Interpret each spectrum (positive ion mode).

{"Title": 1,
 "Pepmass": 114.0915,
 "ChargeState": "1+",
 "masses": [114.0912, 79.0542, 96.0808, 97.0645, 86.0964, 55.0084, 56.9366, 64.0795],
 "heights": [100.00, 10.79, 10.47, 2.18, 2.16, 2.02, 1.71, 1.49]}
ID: Composition C6H12NO+; not identified further. Confidence 1.00. tR 111 s.
Fragment ions: 114.0912 = C6H12NO+ (precursor) | 97.0645 = C6H9O+ | 96.0808 = C6H10N+ | 86.0964 = C5H12N+ | 79.0542 = C6H7+

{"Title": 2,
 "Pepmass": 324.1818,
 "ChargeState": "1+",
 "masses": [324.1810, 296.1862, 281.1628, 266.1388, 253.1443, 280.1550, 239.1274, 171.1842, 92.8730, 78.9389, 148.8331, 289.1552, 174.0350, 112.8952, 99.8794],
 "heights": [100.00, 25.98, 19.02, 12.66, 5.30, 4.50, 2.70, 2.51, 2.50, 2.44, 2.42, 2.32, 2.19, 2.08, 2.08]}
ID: No confident match or formula. tR 112 s.

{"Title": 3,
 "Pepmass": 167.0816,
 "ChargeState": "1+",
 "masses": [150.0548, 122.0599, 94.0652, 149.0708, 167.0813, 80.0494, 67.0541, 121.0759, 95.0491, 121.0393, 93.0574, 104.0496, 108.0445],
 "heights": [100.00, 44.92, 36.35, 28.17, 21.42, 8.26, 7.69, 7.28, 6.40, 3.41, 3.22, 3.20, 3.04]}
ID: Ion C8H11N2O2+, likely [M+H]+ of C8H10N2O2; structure open. Confidence 0.76. tR 113 s.
Structure candidates for C8H10N2O2 [M+H]+, most likely first: 12% 5-(hydroxymethyl)-4-methanimidoyl-2-methylpyridin-3-ol, Cc1ncc(CO)c(C=N)c1O | 3% Cc1ncc(CN)c(C=O)c1O (in silico) | 85% not listed
Fragment ions: 167.0813 = C8H11N2O2+ (precursor) | 150.0548 = C8H8NO2+ | 149.0708 = C8H9N2O+ | 122.0599 = C7H8NO+ | 121.0759 = C7H9N2+ | 95.0491 = C6H7O+ | 94.0652 = C6H8N+ | 80.0494 = C5H6N+ | 67.0541 = C5H7+

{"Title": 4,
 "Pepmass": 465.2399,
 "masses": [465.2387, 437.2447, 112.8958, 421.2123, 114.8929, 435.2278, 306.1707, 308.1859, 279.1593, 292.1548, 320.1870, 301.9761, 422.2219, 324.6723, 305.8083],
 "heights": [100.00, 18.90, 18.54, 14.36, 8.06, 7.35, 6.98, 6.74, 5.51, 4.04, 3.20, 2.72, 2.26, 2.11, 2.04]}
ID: No annotation. tR 114 s.

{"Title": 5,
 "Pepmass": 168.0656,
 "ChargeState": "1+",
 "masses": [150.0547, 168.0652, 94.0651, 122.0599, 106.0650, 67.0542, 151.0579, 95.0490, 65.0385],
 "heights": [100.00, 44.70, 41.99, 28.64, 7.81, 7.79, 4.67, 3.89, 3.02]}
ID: Ion C8H10NO3+, likely [M+H]+ of C8H9NO3; structure open. Class: Pyridines and derivatives. Confidence 0.99. tR 115 s.
Fragment ions: 168.0652 = C8H10NO3+ (precursor) | 150.0547 = C8H8NO2+ | 122.0599 = C7H8NO+ | 106.0650 = C7H8N+ | 94.0651 = C6H8N+ | 67.0542 = C5H7+

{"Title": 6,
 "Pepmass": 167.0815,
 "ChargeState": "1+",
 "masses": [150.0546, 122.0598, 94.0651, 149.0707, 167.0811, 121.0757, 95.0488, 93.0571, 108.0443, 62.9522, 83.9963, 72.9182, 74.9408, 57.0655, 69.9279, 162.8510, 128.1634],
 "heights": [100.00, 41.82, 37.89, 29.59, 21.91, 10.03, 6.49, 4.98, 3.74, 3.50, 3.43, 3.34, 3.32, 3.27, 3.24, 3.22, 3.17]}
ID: Ion C8H11N2O2+, likely [M+H]+ of C8H10N2O2; structure open. Confidence 0.75. tR 118 s.
Structure candidates for C8H10N2O2 [M+H]+, most likely first: 12% 5-(hydroxymethyl)-4-methanimidoyl-2-methylpyridin-3-ol, Cc1ncc(CO)c(C=N)c1O | 3% Cc1ncc(CN)c(C=O)c1O (in silico) | 85% not listed
Fragment ions: 167.0811 = C8H11N2O2+ (precursor) | 150.0546 = C8H8NO2+ | 149.0707 = C8H9N2O+ | 122.0598 = C7H8NO+ | 121.0757 = C7H9N2+ | 95.0488 = C6H7O+ | 94.0651 = C6H8N+

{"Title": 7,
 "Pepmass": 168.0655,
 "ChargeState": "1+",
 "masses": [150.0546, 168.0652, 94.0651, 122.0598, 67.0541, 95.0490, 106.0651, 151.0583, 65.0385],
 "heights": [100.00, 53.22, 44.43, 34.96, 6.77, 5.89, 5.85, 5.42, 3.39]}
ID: Ion C8H10NO3+, likely [M+H]+ of C8H9NO3; structure open. Class: Pyridines and derivatives. Confidence 1.00. tR 120 s.
Structure candidates for C8H9NO3 [M+H]+, most likely first: 15% Pyridoxal, Cc1ncc(CO)c(C=O)c1O | 85% not listed
Fragment ions: 168.0652 = C8H10NO3+ (precursor) | 150.0546 = C8H8NO2+ | 122.0598 = C7H8NO+ | 106.0651 = C7H8N+ | 95.0490 = C6H7O+ | 94.0651 = C6H8N+ | 67.0541 = C5H7+

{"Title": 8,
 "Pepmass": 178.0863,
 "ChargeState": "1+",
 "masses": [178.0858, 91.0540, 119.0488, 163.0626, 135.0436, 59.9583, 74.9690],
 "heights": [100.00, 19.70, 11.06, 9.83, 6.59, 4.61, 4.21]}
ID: Composition C10H12NO2+; not identified further. Confidence 0.99. tR 128 s.
Fragment ions: 178.0858 = C10H12NO2+ (precursor) | 163.0626 = C9H9NO2+• | 135.0436 = C8H7O2+ | 119.0488 = C8H7O+ | 91.0540 = C7H7+

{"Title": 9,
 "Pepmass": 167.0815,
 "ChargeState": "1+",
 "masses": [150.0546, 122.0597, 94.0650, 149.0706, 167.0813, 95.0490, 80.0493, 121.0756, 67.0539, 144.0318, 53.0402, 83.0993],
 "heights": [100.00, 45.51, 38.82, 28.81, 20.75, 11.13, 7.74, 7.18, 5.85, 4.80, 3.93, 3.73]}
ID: Ion C8H11N2O2+, likely [M+H]+ of C8H10N2O2; structure open. Confidence 0.76. tR 129 s.
Structure candidates for C8H10N2O2 [M+H]+, most likely first: 12% 5-(hydroxymethyl)-4-methanimidoyl-2-methylpyridin-3-ol, Cc1ncc(CO)c(C=N)c1O | 3% Cc1ncc(CN)c(C=O)c1O (in silico) | 85% not listed
Fragment ions: 167.0813 = C8H11N2O2+ (precursor) | 150.0546 = C8H8NO2+ | 149.0706 = C8H9N2O+ | 122.0597 = C7H8NO+ | 121.0756 = C7H9N2+ | 95.0490 = C6H7O+ | 94.0650 = C6H8N+ | 80.0493 = C5H6N+ | 67.0539 = C5H7+

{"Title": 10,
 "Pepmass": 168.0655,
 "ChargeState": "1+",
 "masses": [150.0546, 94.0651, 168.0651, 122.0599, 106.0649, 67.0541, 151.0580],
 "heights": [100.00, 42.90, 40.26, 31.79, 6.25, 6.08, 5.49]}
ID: Ion C8H10NO3+, likely [M+H]+ of C8H9NO3; structure open. Class: Pyridines and derivatives. Confidence 1.00. tR 131 s.
Structure candidates for C8H9NO3 [M+H]+, most likely first: 15% Pyridoxal, Cc1ncc(CO)c(C=O)c1O | 85% not listed
Fragment ions: 168.0651 = C8H10NO3+ (precursor) | 150.0546 = C8H8NO2+ | 122.0599 = C7H8NO+ | 106.0649 = C7H8N+ | 94.0651 = C6H8N+ | 67.0541 = C5H7+

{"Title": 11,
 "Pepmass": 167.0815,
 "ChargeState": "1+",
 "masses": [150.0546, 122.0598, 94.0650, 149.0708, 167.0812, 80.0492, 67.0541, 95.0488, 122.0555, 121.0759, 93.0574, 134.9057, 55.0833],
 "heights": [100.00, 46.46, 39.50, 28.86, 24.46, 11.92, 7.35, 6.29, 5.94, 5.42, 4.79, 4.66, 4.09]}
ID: Ion C8H11N2O2+, likely [M+H]+ of C8H10N2O2; structure open. Confidence 0.74. tR 134 s.
Structure candidates for C8H10N2O2 [M+H]+, most likely first: 12% 5-(hydroxymethyl)-4-methanimidoyl-2-methylpyridin-3-ol, Cc1ncc(CO)c(C=N)c1O | 3% Cc1ncc(CN)c(C=O)c1O (in silico) | 85% not listed
Fragment ions: 167.0812 = C8H11N2O2+ (precursor) | 150.0546 = C8H8NO2+ | 149.0708 = C8H9N2O+ | 122.0598 = C7H8NO+ | 121.0759 = C7H9N2+ | 95.0488 = C6H7O+ | 94.0650 = C6H8N+ | 80.0492 = C5H6N+ | 67.0541 = C5H7+

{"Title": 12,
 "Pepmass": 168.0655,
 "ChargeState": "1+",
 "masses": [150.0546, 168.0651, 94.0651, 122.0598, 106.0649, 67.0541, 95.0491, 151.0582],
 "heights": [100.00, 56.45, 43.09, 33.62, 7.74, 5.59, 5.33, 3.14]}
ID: Ion C8H10NO3+, likely [M+H]+ of C8H9NO3; structure open. Class: Pyridines and derivatives. Confidence 0.99. tR 136 s.
Structure candidates for C8H9NO3 [M+H]+, most likely first: 15% Pyridoxal, Cc1ncc(CO)c(C=O)c1O | 85% not listed
Fragment ions: 168.0651 = C8H10NO3+ (precursor) | 150.0546 = C8H8NO2+ | 122.0598 = C7H8NO+ | 106.0649 = C7H8N+ | 95.0491 = C6H7O+ | 94.0651 = C6H8N+ | 67.0541 = C5H7+

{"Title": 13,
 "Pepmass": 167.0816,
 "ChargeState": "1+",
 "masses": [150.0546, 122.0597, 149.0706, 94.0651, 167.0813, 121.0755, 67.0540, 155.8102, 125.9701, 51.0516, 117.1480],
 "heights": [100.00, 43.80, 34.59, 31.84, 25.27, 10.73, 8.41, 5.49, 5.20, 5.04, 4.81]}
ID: Ion C8H11N2O2+, likely [M+H]+ of C8H10N2O2; structure open. Confidence 0.75. tR 139 s.
Structure candidates for C8H10N2O2 [M+H]+, most likely first: 12% 5-(hydroxymethyl)-4-methanimidoyl-2-methylpyridin-3-ol, Cc1ncc(CO)c(C=N)c1O | 3% Cc1ncc(CN)c(C=O)c1O (in silico) | 85% not listed
Fragment ions: 167.0813 = C8H11N2O2+ (precursor) | 150.0546 = C8H8NO2+ | 149.0706 = C8H9N2O+ | 122.0597 = C7H8NO+ | 121.0755 = C7H9N2+ | 94.0651 = C6H8N+ | 67.0540 = C5H7+

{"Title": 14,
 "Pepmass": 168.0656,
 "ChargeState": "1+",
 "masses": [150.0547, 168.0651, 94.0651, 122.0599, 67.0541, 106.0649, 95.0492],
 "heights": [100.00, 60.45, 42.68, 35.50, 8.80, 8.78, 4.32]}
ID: Ion C8H10NO3+, likely [M+H]+ of C8H9NO3; structure open. Class: Pyridines and derivatives. Confidence 1.00. tR 141 s.
Structure candidates for C8H9NO3 [M+H]+, most likely first: 15% Pyridoxal, Cc1ncc(CO)c(C=O)c1O | 85% not listed
Fragment ions: 168.0651 = C8H10NO3+ (precursor) | 150.0547 = C8H8NO2+ | 122.0599 = C7H8NO+ | 106.0649 = C7H8N+ | 95.0492 = C6H7O+ | 94.0651 = C6H8N+ | 67.0541 = C5H7+

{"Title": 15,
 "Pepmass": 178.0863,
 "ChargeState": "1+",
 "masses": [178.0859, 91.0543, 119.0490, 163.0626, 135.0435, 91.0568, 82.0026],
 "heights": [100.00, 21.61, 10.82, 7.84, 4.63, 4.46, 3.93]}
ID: Composition C10H12NO2+; not identified further. Confidence 0.99. tR 142 s.
Fragment ions: 178.0859 = C10H12NO2+ (precursor) | 163.0626 = C9H9NO2+• | 135.0435 = C8H7O2+ | 119.0490 = C8H7O+ | 91.0543 = C7H7+

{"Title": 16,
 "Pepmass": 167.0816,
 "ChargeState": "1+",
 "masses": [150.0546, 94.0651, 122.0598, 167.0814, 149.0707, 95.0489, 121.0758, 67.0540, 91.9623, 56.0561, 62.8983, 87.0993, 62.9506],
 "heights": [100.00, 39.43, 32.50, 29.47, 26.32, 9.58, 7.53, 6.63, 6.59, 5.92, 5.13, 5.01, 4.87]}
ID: Ion C8H11N2O2+, likely [M+H]+ of C8H10N2O2; structure open. Confidence 0.75. tR 145 s.
Structure candidates for C8H10N2O2 [M+H]+, most likely first: 12% 5-(hydroxymethyl)-4-methanimidoyl-2-methylpyridin-3-ol, Cc1ncc(CO)c(C=N)c1O | 3% Cc1ncc(CN)c(C=O)c1O (in silico) | 85% not listed
Fragment ions: 167.0814 = C8H11N2O2+ (precursor) | 150.0546 = C8H8NO2+ | 149.0707 = C8H9N2O+ | 122.0598 = C7H8NO+ | 121.0758 = C7H9N2+ | 95.0489 = C6H7O+ | 94.0651 = C6H8N+ | 67.0540 = C5H7+

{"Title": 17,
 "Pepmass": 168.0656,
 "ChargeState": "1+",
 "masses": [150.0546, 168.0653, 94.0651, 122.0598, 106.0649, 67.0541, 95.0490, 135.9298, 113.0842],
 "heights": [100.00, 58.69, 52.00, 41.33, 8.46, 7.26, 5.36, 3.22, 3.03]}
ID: Ion C8H10NO3+, likely [M+H]+ of C8H9NO3; structure open. Class: Pyridines and derivatives. Confidence 0.99. tR 146 s.
Structure candidates for C8H9NO3 [M+H]+, most likely first: 15% Pyridoxal, Cc1ncc(CO)c(C=O)c1O | 85% not listed
Fragment ions: 168.0653 = C8H10NO3+ (precursor) | 150.0546 = C8H8NO2+ | 122.0598 = C7H8NO+ | 106.0649 = C7H8N+ | 95.0490 = C6H7O+ | 94.0651 = C6H8N+ | 67.0541 = C5H7+

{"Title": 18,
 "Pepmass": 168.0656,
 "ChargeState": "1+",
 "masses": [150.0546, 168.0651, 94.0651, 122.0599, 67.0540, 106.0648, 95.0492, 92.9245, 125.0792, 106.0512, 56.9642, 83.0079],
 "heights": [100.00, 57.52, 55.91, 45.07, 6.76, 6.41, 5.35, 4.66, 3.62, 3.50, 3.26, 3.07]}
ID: Ion C8H10NO3+, likely [M+H]+ of C8H9NO3; structure open. Class: Pyridines and derivatives. Confidence 0.99. tR 152 s.
Structure candidates for C8H9NO3 [M+H]+, most likely first: 15% Pyridoxal, Cc1ncc(CO)c(C=O)c1O | 85% not listed
Fragment ions: 168.0651 = C8H10NO3+ (precursor) | 150.0546 = C8H8NO2+ | 122.0599 = C7H8NO+ | 106.0648 = C7H8N+ | 95.0492 = C6H7O+ | 94.0651 = C6H8N+ | 67.0540 = C5H7+

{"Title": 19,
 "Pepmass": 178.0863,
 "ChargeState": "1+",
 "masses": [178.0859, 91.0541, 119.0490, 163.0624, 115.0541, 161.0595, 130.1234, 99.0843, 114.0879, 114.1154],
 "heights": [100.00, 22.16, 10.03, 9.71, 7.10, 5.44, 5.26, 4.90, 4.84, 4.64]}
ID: Composition C10H12NO2+; not identified further. Confidence 1.00. tR 154 s.
Structure candidates, most likely first: 26% N-Acetyldopamine, CC(=O)NCCc1ccc(O)c(O)c1 as [M+H-H2O]+ | 4% Cc1ccccc1C(=O)CC(N)=O as [M+H]+ | 70% not listed
Fragment ions: 178.0859 = C10H12NO2+ (precursor) | 163.0624 = C9H9NO2+• | 161.0595 = C10H9O2+ | 119.0490 = C8H7O+ | 115.0541 = C9H7+ | 91.0541 = C7H7+

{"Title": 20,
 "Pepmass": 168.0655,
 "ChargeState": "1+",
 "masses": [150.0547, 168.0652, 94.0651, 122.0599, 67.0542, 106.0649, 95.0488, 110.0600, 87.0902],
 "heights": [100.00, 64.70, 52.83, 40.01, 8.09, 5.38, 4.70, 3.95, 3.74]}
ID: Ion C8H10NO3+, likely [M+H]+ of C8H9NO3; structure open. Class: Pyridines and derivatives. Confidence 1.00. tR 157 s.
Structure candidates for C8H9NO3 [M+H]+, most likely first: 15% Pyridoxal, Cc1ncc(CO)c(C=O)c1O | 85% not listed
Fragment ions: 168.0652 = C8H10NO3+ (precursor) | 150.0547 = C8H8NO2+ | 122.0599 = C7H8NO+ | 106.0649 = C7H8N+ | 95.0488 = C6H7O+ | 94.0651 = C6H8N+ | 67.0542 = C5H7+

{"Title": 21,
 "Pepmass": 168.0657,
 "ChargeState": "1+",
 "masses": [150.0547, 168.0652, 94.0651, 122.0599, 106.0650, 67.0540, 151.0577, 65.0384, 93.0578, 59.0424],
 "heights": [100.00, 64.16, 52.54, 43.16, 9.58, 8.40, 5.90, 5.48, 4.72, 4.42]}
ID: Ion C8H10NO3+, likely [M+H]+ of C8H9NO3; structure open. Class: Pyridines and derivatives. Confidence 0.99. tR 162 s.
Structure candidates for C8H9NO3 [M+H]+, most likely first: 15% Pyridoxal, Cc1ncc(CO)c(C=O)c1O | 85% not listed
Fragment ions: 168.0652 = C8H10NO3+ (precursor) | 150.0547 = C8H8NO2+ | 122.0599 = C7H8NO+ | 106.0650 = C7H8N+ | 94.0651 = C6H8N+ | 67.0540 = C5H7+ | 65.0384 = C5H5+

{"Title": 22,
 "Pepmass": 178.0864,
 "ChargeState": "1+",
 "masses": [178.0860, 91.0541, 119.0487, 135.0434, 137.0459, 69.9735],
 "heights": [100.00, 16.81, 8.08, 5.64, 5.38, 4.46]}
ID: Composition C10H12NO2+; not identified further. Confidence 1.00. tR 162 s.
Fragment ions: 178.0860 = C10H12NO2+ (precursor) | 135.0434 = C8H7O2+ | 119.0487 = C8H7O+ | 91.0541 = C7H7+

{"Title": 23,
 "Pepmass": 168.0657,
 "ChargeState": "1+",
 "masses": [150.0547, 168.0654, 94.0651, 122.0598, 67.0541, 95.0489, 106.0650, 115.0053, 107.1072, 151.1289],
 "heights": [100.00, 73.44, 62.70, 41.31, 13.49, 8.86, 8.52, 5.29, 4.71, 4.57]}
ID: Ion C8H10NO3+, likely [M+H]+ of C8H9NO3; structure open. Class: Pyridines and derivatives. Confidence 0.99. tR 167 s.
Structure candidates for C8H9NO3 [M+H]+, most likely first: 15% Pyridoxal, Cc1ncc(CO)c(C=O)c1O | 85% not listed
Fragment ions: 168.0654 = C8H10NO3+ (precursor) | 150.0547 = C8H8NO2+ | 122.0598 = C7H8NO+ | 106.0650 = C7H8N+ | 95.0489 = C6H7O+ | 94.0651 = C6H8N+ | 67.0541 = C5H7+

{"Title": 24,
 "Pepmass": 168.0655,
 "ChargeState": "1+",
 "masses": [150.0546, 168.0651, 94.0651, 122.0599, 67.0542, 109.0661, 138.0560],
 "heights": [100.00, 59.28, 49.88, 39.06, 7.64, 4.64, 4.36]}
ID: Ion C8H10NO3+, likely [M+H]+ of C8H9NO3; structure open. Class: Pyridines and derivatives. Confidence 0.99. tR 172 s.
Structure candidates for C8H9NO3 [M+H]+, most likely first: 15% Pyridoxal, Cc1ncc(CO)c(C=O)c1O | 85% not listed
Fragment ions: 168.0651 = C8H10NO3+ (precursor) | 150.0546 = C8H8NO2+ | 138.0560 = C7H8NO2+ | 122.0599 = C7H8NO+ | 94.0651 = C6H8N+ | 67.0542 = C5H7+

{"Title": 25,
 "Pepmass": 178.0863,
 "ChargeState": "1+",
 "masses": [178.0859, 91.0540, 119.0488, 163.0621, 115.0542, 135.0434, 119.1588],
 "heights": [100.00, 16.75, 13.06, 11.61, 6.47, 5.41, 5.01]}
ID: Composition C10H12NO2+; not identified further. Confidence 0.99. tR 174 s.
Fragment ions: 178.0859 = C10H12NO2+ (precursor) | 163.0621 = C9H9NO2+• | 135.0434 = C8H7O2+ | 119.0488 = C8H7O+ | 115.0542 = C9H7+ | 91.0540 = C7H7+

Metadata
Acquired on: Thermo Fusion
Method: positive ion mode
Run type: standard
Material: metabolite standards
Title: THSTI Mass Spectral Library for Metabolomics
Keywords: metabolomics, standards
